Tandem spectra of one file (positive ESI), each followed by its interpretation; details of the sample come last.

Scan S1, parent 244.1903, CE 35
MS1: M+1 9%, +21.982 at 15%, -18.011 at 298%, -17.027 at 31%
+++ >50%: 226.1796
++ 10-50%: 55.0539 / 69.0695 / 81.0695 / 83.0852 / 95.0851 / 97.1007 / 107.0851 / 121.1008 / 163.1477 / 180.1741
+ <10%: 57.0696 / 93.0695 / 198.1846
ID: Ion C13H26NO3+, likely [M+H]+ of C13H25NO3; structure open. Estimated probability 0.98. Eluted at 119 s.
Possible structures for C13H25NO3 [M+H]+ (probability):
13-amino-13-oxotridecanoic acid, NC(=O)CCCCCCCCCCCC(=O)O (in silico), p=21%
other, p=79%
Peaks:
55.0539 = C4H7+ (C9H19NO3 lost)
57.0696 = C4H9+ (C9H17NO3 lost)
69.0695 = C5H9+ (C8H17NO3 lost)
81.0695 = C6H9+ (C7H17NO3 lost)
83.0852 = C6H11+ (C7H15NO3 lost)
93.0695 = C7H9+ (C6H17NO3 lost)
95.0851 = C7H11+ (C6H15NO3 lost)
97.1007 = C7H13+ (C6H13NO3 lost)
107.0851 = C8H11+ (C5H15NO3 lost)
121.1008 = C9H13+ (C4H13NO3 lost)
163.1477 = C12H19+ (CH7NO3 lost)
180.1741 = C12H22N+ (CH2O2 + H2O lost)
198.1846 = C12H24NO+ (CH2O2 lost)
226.1796 = C13H24NO2+ (H2O lost)

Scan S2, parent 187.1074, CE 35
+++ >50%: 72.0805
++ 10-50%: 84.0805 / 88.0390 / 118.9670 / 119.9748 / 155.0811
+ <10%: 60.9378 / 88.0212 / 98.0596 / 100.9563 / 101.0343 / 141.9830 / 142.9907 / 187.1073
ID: Ion C8H15N2O3+, likely [M+H]+ of C8H14N2O3; structure open. Estimated probability 0.96. Eluted at 122 s.
Possible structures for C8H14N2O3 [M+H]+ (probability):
methyl N-(2-oxo-2-pyrrolidin-1-ylethyl)carbamate, COC(=O)NCC(=O)N1CCCC1, p=43%
other, p=57%
Peaks:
72.0805 = C4H10N+ (C4H5NO3 lost)
84.0805 = C5H10N+ (C3H5NO3 lost)
88.0390 = C3H6NO2+ (C5H9NO lost)
98.0596 = C5H8NO+ (C3H7NO2 lost)
101.0343 = C3H5N2O2+ (C5H10O lost)
155.0811 = C7H11N2O2+ (CH4O lost)
187.1073 = precursor

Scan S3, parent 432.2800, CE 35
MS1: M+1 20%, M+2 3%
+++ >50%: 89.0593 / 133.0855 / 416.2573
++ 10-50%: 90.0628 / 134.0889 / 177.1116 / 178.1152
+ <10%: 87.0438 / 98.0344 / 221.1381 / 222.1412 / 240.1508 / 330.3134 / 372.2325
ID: [M+NH4]+ of C18H38O10: Nonaethylene glycol, OCCOCCOCCOCCOCCOCCOCCOCCOCCO, or an isomer much like it. Estimated probability 0.93. Eluted at 125 s.
Possible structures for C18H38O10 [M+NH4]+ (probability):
Nonaethylene glycol, OCCOCCOCCOCCOCCOCCOCCOCCOCCO, p=43%
other, p=57%
Peaks:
87.0438 = C4H7O2+
89.0593 = C4H9O2+
133.0855 = C6H13O3+
177.1116 = C8H17O4+
221.1381 = C10H21O5+

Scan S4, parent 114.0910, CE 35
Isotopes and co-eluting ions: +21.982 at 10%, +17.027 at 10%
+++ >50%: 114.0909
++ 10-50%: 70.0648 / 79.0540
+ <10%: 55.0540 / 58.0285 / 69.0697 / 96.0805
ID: The ion is C6H12NO+. Estimated probability 1.00. Eluted at 127 s.
Peaks:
55.0540 = C4H7+ (C2H5NO lost)
58.0285 = C2H4NO+ (C4H8 lost)
69.0697 = C5H9+ (CH3NO lost)
70.0648 = C4H8N+ (C2H4O lost)
79.0540 = C6H7+ (H2O + NH3 lost)
96.0805 = C6H10N+ (H2O lost)
114.0909 = precursor

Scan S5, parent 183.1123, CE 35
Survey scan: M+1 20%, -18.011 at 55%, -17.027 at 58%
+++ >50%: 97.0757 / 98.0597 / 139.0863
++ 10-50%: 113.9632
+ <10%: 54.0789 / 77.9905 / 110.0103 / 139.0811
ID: The ion is C9H15N2O2+. Estimated probability 0.98. Eluted at 127 s.
Peaks:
97.0757 = C5H9N2+ (C4H6O2 lost)
98.0597 = C5H8NO+ (C4H7NO lost)
139.0863 = C7H11N2O+ (C2H4O lost)

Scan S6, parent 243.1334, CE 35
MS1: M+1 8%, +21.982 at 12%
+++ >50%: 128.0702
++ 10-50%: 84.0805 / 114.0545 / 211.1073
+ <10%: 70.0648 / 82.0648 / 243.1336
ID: Ion C11H19N2O4+, likely [M+H]+ of C11H18N2O4; structure open. Estimated probability 0.98. Eluted at 129 s.
Possible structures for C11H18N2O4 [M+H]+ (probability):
COC(=O)N1CCCC1C(=O)N1CCOCC1, p=43%
other, p=57%
Peaks:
70.0648 = C4H8N+ (C7H11NO4 lost)
82.0648 = C5H8N+ (C6H11NO4 lost)
84.0805 = C5H10N+ (C6H9NO4 lost)
114.0545 = C5H8NO2+ (C6H11NO2 lost)
128.0702 = C6H10NO2+ (C5H9NO2 lost)
211.1073 = C10H15N2O3+ (CH4O lost)
243.1336 = precursor

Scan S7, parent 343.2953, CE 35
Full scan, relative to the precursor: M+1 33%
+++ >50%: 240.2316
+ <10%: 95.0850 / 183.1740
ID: Level 2: Lauramidopropyl betaine | C19H39N2O3 | [M]+ | CCCCCCCCCCCC(=O)NCCC[N+](C)(C)CC(=O)O The spectrum does not place double bonds or branches. Eluted at 130 s.
Peaks:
95.0850 = C7H11+
240.2316 = C15H30NO+ (C4H9NO2 lost)

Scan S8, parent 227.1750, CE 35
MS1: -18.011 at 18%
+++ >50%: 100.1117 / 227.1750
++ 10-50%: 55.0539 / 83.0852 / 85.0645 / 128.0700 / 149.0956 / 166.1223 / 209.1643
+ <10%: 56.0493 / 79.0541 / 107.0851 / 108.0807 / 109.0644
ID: The ion is C12H23N2O2+. Possibly formed in the source. Estimated probability 0.99. Eluted at 133 s.
Peaks:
55.0539 = C4H7+ (C8H16N2O2 lost)
56.0493 = C3H6N+ (C9H17NO2 lost)
79.0541 = C6H7+ (C6H16N2O2 lost)
83.0852 = C6H11+ (C6H12N2O2 lost)
85.0645 = C5H9O+ (C7H14N2O lost)
100.1117 = C6H14N+ (C6H9NO2 lost)
107.0851 = C8H11+ (C4H12N2O2 lost)
108.0807 = C7H10N+ (C5H13NO2 lost)
109.0644 = C7H9O+ (C5H14N2O lost)
128.0700 = C6H10NO2+ (C6H13N lost)
149.0956 = C10H13O+ (C2H10N2O lost)
166.1223 = C10H16NO+ (C2H7NO lost)
209.1643 = C12H21N2O+ (H2O lost)
227.1750 = precursor

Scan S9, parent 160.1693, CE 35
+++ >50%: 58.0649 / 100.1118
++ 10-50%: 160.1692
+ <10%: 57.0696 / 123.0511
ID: Ion C9H22NO+, likely [M+H]+ of C9H21NO; structure open. Estimated probability 0.98. Eluted at 133 s.
Possible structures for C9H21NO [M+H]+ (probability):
4-[butyl(methyl)amino]butan-2-ol, CCCCN(C)CCC(C)O (in silico), p=15%
other, p=85%
Peaks:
57.0696 = C4H9+ (C5H13NO lost)
58.0649 = C3H8N+ (C6H14O lost)
100.1118 = C6H14N+ (C3H8O lost)
160.1692 = precursor

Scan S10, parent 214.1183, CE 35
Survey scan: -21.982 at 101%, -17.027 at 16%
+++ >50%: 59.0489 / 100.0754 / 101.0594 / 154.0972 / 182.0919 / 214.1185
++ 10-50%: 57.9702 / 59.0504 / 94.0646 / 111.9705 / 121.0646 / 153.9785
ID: Ion C9H16N3O3+, likely [M+H]+ of C9H15N3O3; structure open. Estimated probability 0.91. Eluted at 137 s.
Peaks:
59.0489 = C3H7O+ (C6H9N3O2 lost)
94.0646 = C6H8N+ (C3H8N2O3 lost)
100.0754 = C5H10NO+ (C4H6N2O2 lost)
101.0594 = C5H9O2+ (C4H7N3O lost)
121.0646 = C8H9O+ (CH7N3O2 lost)
154.0972 = C7H12N3O+ (C2H4O2 lost)
182.0919 = C8H12N3O2+ (CH4O lost)
214.1185 = precursor

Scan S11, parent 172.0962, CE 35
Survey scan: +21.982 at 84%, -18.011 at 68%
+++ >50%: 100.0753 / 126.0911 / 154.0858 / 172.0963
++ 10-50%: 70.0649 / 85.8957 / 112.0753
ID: Ion C8H14NO3+, likely [M+H]+ of C8H13NO3; structure open. Estimated probability 0.89. Eluted at 144 s.
Possible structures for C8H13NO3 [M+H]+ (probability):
4-oxo-4-pyrrolidin-1-ylbutanoic acid, O=C(O)CCC(=O)N1CCCC1, p=15%
4-(2-oxopyrrolidin-1-yl)butanoic acid, O=C(O)CCCN1CCCC1=O, p=4%
other, p=81%
Peaks:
70.0649 = C4H8N+ (C4H6O3 lost)
100.0753 = C5H10NO+ (C3H4O2 lost)
112.0753 = C6H10NO+ (C2H4O2 lost)
126.0911 = C7H12NO+ (CH2O2 lost)
154.0858 = C8H12NO2+ (H2O lost)
172.0963 = precursor

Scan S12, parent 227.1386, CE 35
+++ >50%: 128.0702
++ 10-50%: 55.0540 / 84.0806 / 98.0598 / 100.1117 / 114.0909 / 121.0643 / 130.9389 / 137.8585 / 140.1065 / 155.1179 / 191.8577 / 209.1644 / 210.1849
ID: The ion is C11H19N2O3+. Estimated probability 0.95. Eluted at 146 s.
Peaks:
55.0540 = C4H7+ (C7H12N2O3 lost)
84.0806 = C5H10N+ (C6H9NO3 lost)
98.0598 = C5H8NO+ (C6H11NO2 lost)
100.1117 = C6H14N+ (C5H5NO3 lost)
114.0909 = C6H12NO+ (C5H7NO2 lost)
121.0643 = C8H9O+ (C3H10N2O2 lost)
128.0702 = C6H10NO2+ (C5H9NO lost)
140.1065 = C8H14NO+ (C3H5NO2 lost)
155.1179 = C8H15N2O+ (C3H4O2 lost)

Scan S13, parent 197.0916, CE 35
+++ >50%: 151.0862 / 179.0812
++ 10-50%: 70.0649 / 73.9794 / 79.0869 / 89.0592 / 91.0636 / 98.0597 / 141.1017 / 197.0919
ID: The ion is C9H13N2O3+. Estimated probability 0.95. Eluted at 146 s.
Possible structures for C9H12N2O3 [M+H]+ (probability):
O=C1NC(=CCO)C(=O)N2CCCC12 (in silico), p=8%
C=CCN1C(=O)N2CCCC2(O)C1=O, p=3%
CC(=O)C1NC(=O)C2CCCN2C1=O (in silico), p=3%
other, p=86%
Peaks:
70.0649 = C4H8N+ (C5H5NO3 lost)
89.0592 = C4H9O2+ (C5H4N2O lost)
98.0597 = C5H8NO+ (C4H5NO2 lost)
141.1017 = C7H13N2O+ (C2O2 lost)
151.0862 = C8H11N2O+ (CH2O2 lost)
179.0812 = C9H11N2O2+ (H2O lost)
197.0919 = precursor

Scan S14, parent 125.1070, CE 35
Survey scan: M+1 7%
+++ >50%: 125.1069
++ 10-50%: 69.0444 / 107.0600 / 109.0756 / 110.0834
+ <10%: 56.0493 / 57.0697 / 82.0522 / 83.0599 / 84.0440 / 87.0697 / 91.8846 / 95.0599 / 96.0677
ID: The ion is C7H13N2+. Estimated probability 1.00. Eluted at 147 s.
Peaks:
56.0493 = C3H6N+ (C4H7N lost)
57.0697 = C4H9+ (C3H4N2 lost)
69.0444 = C3H5N2+ (C4H8 lost)
83.0599 = C4H7N2+ (C3H6 lost)
95.0599 = C5H7N2+ (C2H6 lost)
109.0756 = C6H9N2+ (CH4 lost)
125.1069 = precursor

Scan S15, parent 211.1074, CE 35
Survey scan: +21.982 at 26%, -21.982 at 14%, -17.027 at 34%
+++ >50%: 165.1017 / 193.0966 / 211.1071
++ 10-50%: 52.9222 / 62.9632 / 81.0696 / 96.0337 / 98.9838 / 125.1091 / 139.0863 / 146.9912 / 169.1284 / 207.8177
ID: The ion is C10H15N2O3+. Estimated probability 0.91. Eluted at 148 s.
Peaks:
81.0696 = C6H9+ (C4H6N2O3 lost)
139.0863 = C7H11N2O+ (C3H4O2 lost)
165.1017 = C9H13N2O+ (CH2O2 lost)
193.0966 = C10H13N2O2+ (H2O lost)
211.1071 = precursor

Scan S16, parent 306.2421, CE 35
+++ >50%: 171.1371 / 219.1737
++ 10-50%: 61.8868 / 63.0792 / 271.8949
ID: The ion is C19H32NO2+. Estimated probability 0.99. Eluted at 160 s.
Peaks:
171.1371 = C10H19O2+ (C9H13N lost)
219.1737 = C15H23O+ (C4H9NO lost)

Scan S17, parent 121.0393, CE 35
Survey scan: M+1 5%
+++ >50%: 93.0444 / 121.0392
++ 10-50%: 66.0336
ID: The ion is C6H5N2O+. Estimated probability 1.00. Eluted at 162 s.
Possible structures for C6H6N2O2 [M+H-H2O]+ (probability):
Urocanic acid, O=C(O)C=Cc1cnc[nH]1, p=30%
other, p=70%
Peaks:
66.0336 = C4H4N+ (C2HNO lost)
93.0444 = C5H5N2+ (CO lost)
121.0392 = precursor

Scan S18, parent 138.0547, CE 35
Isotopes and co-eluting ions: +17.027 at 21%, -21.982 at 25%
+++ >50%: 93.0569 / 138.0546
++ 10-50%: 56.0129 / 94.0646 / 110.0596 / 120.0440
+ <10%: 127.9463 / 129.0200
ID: The ion is C7H8NO2+. Likely class: Pyridines and derivatives. Estimated probability 1.00. Eluted at 166 s.
Peaks:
56.0129 = C2H2NO+ (C5H6O lost)
93.0569 = C6H7N+•
94.0646 = C6H8N+ (CO2 lost)
110.0596 = C6H8NO+ (CO lost)
120.0440 = C7H6NO+ (H2O lost)
138.0546 = precursor

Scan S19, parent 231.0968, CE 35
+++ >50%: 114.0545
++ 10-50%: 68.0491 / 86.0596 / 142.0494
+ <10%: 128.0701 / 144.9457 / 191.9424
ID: Ion C9H15N2O5+, likely [M+H]+ of C9H14N2O5; structure open. Likely class: Carboxylic acids and derivatives. Estimated probability 0.96. Eluted at 170 s.
Possible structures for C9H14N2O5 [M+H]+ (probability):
COC(=O)CNC(=O)C1CC(O)CN1C=O (in silico), p=15%
CC(NC(=O)C1CC(O)CN1C=O)C(=O)O (in silico), p=3%
other, p=82%
Peaks:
68.0491 = C4H6N+ (C5H9NO5 lost)
86.0596 = C4H8NO+ (C5H7NO4 lost)
114.0545 = C5H8NO2+ (C4H7NO3 lost)
128.0701 = C6H10NO2+ (C3H5NO3 lost)
142.0494 = C6H8NO3+ (C3H7NO2 lost)

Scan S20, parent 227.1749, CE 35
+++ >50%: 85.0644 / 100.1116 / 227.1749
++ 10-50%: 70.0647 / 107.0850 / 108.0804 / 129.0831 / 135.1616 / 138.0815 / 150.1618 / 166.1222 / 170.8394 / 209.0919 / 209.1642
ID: The ion is C12H23N2O2+. Estimated probability 0.95. Eluted at 171 s.
Peaks:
70.0647 = C4H8N+ (C8H15NO2 lost)
85.0644 = C5H9O+ (C7H14N2O lost)
100.1116 = C6H14N+ (C6H9NO2 lost)
107.0850 = C8H11+ (C4H12N2O2 lost)
108.0804 = C7H10N+ (C5H13NO2 lost)
166.1222 = C10H16NO+ (C2H7NO lost)
209.1642 = C12H21N2O+ (H2O lost)
227.1749 = precursor

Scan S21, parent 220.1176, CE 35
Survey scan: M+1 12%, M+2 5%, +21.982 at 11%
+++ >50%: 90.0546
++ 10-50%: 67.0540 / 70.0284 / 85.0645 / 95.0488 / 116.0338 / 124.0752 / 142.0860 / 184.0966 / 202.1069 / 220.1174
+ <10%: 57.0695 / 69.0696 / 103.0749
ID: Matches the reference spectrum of pantothenic acid. Formula C9H17NO5, ion [M+H]+, structure CC(C)(CO)C(O)C(=O)NCCC(=O)O. Eluted at 171 s.
Peaks:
57.0695 = C4H9+ (C5H9NO5 lost)
67.0540 = C5H7+ (C4H11NO5 lost)
69.0696 = C5H9+ (C4H9NO5 lost)
70.0284 = C3H4NO+ (C6H14O4 lost)
85.0645 = C5H9O+ (C4H9NO4 lost)
90.0546 = C3H8NO2+ (C6H10O3 lost)
95.0488 = C6H7O+ (C3H11NO4 lost)
103.0749 = C5H11O2+ (*C(O)C(C)(C)CO)
116.0338 = C4H6NO3+ (*C(=O)NCCC(=O)O)
124.0752 = C7H10NO+ (C2H8O4 lost)
142.0860 = C7H12NO2+ (C2H6O3 lost)
184.0966 = C9H14NO3+ (2 H2O lost)
202.1069 = C9H16NO4+ (H2O lost)
220.1174 = precursor

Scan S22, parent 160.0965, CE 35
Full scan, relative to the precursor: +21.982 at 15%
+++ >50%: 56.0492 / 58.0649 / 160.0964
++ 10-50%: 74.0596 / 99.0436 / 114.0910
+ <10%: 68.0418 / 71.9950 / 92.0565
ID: Ion C7H14NO3+, likely [M+H]+ of C7H13NO3; structure open. Estimated probability 0.96. Eluted at 174 s.
Peaks:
56.0492 = C3H6N+ (C4H8O3 lost)
58.0649 = C3H8N+ (C4H6O3 lost)
74.0596 = C3H8NO+ (C4H6O2 lost)
99.0436 = C5H7O2+ (C2H7NO lost)
114.0910 = C6H12NO+ (CH2O2 lost)
160.0964 = precursor

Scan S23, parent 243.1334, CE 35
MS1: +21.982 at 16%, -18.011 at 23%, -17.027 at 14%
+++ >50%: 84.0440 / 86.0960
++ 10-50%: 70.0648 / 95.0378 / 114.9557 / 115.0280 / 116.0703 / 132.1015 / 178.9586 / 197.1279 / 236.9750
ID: The ion is C11H19N2O4+. Estimated probability 1.00. Eluted at 177 s.
Peaks:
70.0648 = C4H8N+ (C7H11NO4 lost)
84.0440 = C4H6NO+ (C7H13NO3 lost)
86.0960 = C5H12N+ (C6H7NO4 lost)
116.0703 = C5H10NO2+ (C6H9NO2 lost)
132.1015 = C6H14NO2+ (C5H5NO2 lost)
197.1279 = C10H17N2O2+ (CH2O2 lost)

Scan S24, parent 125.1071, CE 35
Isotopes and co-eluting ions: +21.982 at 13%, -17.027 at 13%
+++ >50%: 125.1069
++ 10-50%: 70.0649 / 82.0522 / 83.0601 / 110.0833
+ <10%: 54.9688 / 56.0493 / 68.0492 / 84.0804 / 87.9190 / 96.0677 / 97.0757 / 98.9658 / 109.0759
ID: The ion is C7H13N2+. Estimated probability 1.00. Eluted at 178 s.
Peaks:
56.0493 = C3H6N+ (C4H7N lost)
68.0492 = C4H6N+ (C3H7N lost)
70.0649 = C4H8N+ (C3H5N lost)
83.0601 = C4H7N2+ (C3H6 lost)
84.0804 = C5H10N+ (C2H3N lost)
97.0757 = C5H9N2+ (C2H4 lost)
109.0759 = C6H9N2+ (CH4 lost)
125.1069 = precursor

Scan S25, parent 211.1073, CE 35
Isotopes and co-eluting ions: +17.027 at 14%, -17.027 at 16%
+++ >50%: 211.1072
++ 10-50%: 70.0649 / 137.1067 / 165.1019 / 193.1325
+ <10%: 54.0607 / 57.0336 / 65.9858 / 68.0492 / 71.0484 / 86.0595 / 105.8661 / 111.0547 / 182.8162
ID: The ion is C10H15N2O3+. Estimated probability 0.98. Eluted at 180 s.
Possible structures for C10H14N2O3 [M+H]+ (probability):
Pelopurin A, O=C1C2CCCN2C(=O)C2(O)CCCN12, p=11%
Cyclic-Pro-hyp, O=C1C2CC(O)CN2C(=O)C2CCCN12, p=5%
other, p=84%
Peaks:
57.0336 = C3H5O+ (C7H10N2O2 lost)
68.0492 = C4H6N+ (C6H9NO3 lost)
70.0649 = C4H8N+ (C6H7NO3 lost)
71.0484 = C4H7O+ (C6H8N2O2 lost)
86.0595 = C4H8NO+ (C6H7NO2 lost)
111.0547 = C5H7N2O+ (C5H8O2 lost)
137.1067 = C8H13N2+ (C2H2O3 lost)
165.1019 = C9H13N2O+ (CH2O2 lost)
211.1072 = precursor

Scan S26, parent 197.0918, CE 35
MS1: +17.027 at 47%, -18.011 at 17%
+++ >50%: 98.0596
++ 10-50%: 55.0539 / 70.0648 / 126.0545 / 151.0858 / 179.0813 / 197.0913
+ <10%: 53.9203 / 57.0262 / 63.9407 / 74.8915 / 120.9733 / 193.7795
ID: The ion is C9H13N2O3+. Estimated probability 0.99. Eluted at 182 s.
Peaks:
55.0539 = C4H7+ (C5H6N2O3 lost)
70.0648 = C4H8N+ (C5H5NO3 lost)
98.0596 = C5H8NO+ (C4H5NO2 lost)
126.0545 = C6H8NO2+ (C3H5NO lost)
151.0858 = C8H11N2O+ (CH2O2 lost)
179.0813 = C9H11N2O2+ (H2O lost)
197.0913 = precursor

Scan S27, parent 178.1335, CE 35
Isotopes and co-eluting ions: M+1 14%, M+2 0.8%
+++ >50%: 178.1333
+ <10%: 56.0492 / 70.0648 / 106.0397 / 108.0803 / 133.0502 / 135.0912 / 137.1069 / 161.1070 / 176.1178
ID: The ion is C10H16N3+. Estimated probability 1.00. Eluted at 182 s.
Peaks:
56.0492 = C3H6N+ (C7H10N2 lost)
70.0648 = C4H8N+ (C6H8N2 lost)
106.0397 = C5H4N3+ (C5H12 lost)
108.0803 = C7H10N+ (C3H6N2 lost)
135.0912 = C8H11N2+ (C2H5N lost)
137.1069 = C8H13N2+ (C2H3N lost)
161.1070 = C10H13N2+ (NH3 lost)
178.1333 = precursor

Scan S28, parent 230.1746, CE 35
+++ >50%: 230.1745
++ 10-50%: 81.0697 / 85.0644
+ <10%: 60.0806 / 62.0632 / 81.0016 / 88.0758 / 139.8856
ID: The ion is C12H24NO3+. Estimated probability 1.00. Eluted at 193 s.
Peaks:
60.0806 = C3H10N+ (C9H14O3 lost)
81.0697 = C6H9+ (C6H15NO3 lost)
85.0644 = C5H9O+ (C7H15NO2 lost)
88.0758 = C4H10NO+ (C8H14O2 lost)
230.1745 = precursor

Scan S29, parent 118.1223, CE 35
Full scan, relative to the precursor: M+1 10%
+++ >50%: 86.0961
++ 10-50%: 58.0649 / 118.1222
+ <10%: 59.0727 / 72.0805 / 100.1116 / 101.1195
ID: The ion is C6H16NO+. Estimated probability 1.00. Eluted at 196 s.
Peaks:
58.0649 = C3H8N+ (C3H8O lost)
72.0805 = C4H10N+ (C2H6O lost)
86.0961 = C5H12N+ (CH4O lost)
118.1222 = precursor

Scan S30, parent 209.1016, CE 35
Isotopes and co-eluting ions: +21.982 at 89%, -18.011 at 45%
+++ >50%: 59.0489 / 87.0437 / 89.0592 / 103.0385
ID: The ion is C8H17O6+. Estimated probability 0.99. Eluted at 200 s.
Peaks:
59.0489 = C3H7O+ (C5H10O5 lost)
87.0437 = C4H7O2+ (C4H10O4 lost)
89.0592 = C4H9O2+ (C4H8O4 lost)
103.0385 = C4H7O3+ (C4H10O3 lost)

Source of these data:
Sample origin: Homo sapiens
Acquired on: Obitrap ID-X Tribrid
Decomposition stage: Skeletonised
Time: 219 days post-mortem
Method: HILIC, positive ESI, metabolomics
Material: tibial bone
Clinical group: deceased body donor
Study: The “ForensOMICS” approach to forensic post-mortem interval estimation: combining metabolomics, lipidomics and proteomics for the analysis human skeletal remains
